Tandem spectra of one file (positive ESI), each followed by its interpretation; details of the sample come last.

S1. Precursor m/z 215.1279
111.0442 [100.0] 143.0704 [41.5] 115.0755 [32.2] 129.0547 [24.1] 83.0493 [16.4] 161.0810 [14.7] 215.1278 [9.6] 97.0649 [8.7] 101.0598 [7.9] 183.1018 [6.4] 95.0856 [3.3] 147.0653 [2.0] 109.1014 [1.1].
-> Composition C11H19O4+; not identified further. May be an in-source fragment. Confidence 0.99. Observed at 8.1 min.
Peak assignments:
  m/z 215.1278 precursor
  m/z 183.1018 C10H15O3+ loss of CH4O
  m/z 161.0810 C7H13O4+ loss of C4H6
  m/z 143.0704 C7H11O3+ loss of C4H8O
  m/z 115.0755 C6H11O2+
  m/z 111.0442 C6H7O2+
  m/z 101.0598 C5H9O2+
  m/z 97.0649 C6H9O+
  m/z 83.0493 C5H7O+

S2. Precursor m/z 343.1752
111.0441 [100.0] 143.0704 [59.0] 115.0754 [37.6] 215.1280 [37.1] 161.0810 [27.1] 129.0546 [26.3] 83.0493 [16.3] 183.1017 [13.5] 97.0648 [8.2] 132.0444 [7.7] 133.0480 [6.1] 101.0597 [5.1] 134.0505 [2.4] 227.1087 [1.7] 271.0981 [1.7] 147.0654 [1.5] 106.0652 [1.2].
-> Composition C17H27O7+; not identified further. Confidence 0.98. Observed at 8.1 min.
Peak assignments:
  m/z 215.1280 C11H19O4+
  m/z 183.1017 C10H15O3+
  m/z 161.0810 C7H13O4+
  m/z 143.0704 C7H11O3+
  m/z 115.0754 C6H11O2+
  m/z 111.0441 C6H7O2+
  m/z 101.0597 C5H9O2+
  m/z 97.0648 C6H9O+
  m/z 83.0493 C5H7O+

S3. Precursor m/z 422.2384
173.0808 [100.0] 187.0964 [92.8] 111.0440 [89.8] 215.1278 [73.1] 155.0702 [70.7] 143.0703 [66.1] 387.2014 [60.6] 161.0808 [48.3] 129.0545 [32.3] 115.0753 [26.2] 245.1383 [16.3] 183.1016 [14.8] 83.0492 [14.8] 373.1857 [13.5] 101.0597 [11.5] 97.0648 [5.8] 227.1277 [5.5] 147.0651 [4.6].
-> Likely formula C19H32O9 ([M+NH4]+, ion C19H36NO9+). Confidence 0.99. Observed at 8.1 min.
Peak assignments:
  m/z 387.2014 C19H31O8+ loss of H2O + NH3
  m/z 373.1857 C18H29O8+ loss of CH7NO
  m/z 245.1383 C12H21O5+
  m/z 227.1277 C12H19O4+
  m/z 215.1278 C11H19O4+
  m/z 187.0964 C9H15O4+
  m/z 183.1016 C10H15O3+
  m/z 173.0808 C8H13O4+
  m/z 161.0808 C7H13O4+
  m/z 155.0702 C8H11O3+
  m/z 147.0651 C6H11O4+
  m/z 143.0703 C7H11O3+
  m/z 115.0753 C6H11O2+
  m/z 111.0440 C6H7O2+
  m/z 101.0597 C5H9O2+
  m/z 97.0648 C6H9O+
  m/z 83.0492 C5H7O+

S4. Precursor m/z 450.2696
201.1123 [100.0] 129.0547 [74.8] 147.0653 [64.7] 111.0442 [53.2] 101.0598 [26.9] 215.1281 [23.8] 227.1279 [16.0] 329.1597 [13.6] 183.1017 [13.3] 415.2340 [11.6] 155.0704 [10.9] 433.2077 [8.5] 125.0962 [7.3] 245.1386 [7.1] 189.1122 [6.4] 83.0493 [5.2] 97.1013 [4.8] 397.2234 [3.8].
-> Likely formula C21H36O9 ([M+NH4]+, ion C21H40NO9+). Confidence 0.97. Observed at 8.1 min.
Peak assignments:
  m/z 415.2340 C21H35O8+ loss of H2O + NH3
  m/z 245.1386 C12H21O5+
  m/z 227.1279 C12H19O4+
  m/z 215.1281 C11H19O4+
  m/z 201.1123 C10H17O4+
  m/z 189.1122 C9H17O4+
  m/z 183.1017 C10H15O3+
  m/z 155.0704 C8H11O3+
  m/z 147.0653 C6H11O4+
  m/z 125.0962 C8H13O+
  m/z 111.0442 C6H7O2+
  m/z 101.0598 C5H9O2+
  m/z 97.1013 C7H13+
  m/z 83.0493 C5H7O+

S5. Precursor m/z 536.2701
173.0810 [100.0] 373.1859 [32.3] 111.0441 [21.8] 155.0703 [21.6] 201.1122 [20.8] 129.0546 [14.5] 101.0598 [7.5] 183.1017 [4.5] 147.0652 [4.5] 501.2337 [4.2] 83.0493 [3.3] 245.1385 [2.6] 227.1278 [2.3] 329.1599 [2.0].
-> Likely formula C24H38O12 ([M+NH4]+, ion C24H42NO12+). Class: Carboxylic acids and derivatives. Confidence 1.00. Observed at 8.1 min.
Peak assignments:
  m/z 501.2337 C24H37O11+ loss of H2O + NH3
  m/z 373.1859 C18H29O8+
  m/z 201.1122 C10H17O4+
  m/z 183.1017 C10H15O3+
  m/z 173.0810 C8H13O4+
  m/z 155.0703 C8H11O3+
  m/z 147.0652 C6H11O4+
  m/z 111.0441 C6H7O2+
  m/z 101.0598 C5H9O2+

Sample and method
Source given for the study: environmental samples
Mass spectrometer: Q Exactive
Study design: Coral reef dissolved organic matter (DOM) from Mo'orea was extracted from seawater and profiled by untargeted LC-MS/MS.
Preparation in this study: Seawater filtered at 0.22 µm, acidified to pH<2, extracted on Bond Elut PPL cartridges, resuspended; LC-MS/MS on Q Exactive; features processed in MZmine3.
Material: seawater DOM (PPL extract)
Method: Q Exactive LC-MS/MS, PPL extract
Setting: coral reef, Mo'orea
Project: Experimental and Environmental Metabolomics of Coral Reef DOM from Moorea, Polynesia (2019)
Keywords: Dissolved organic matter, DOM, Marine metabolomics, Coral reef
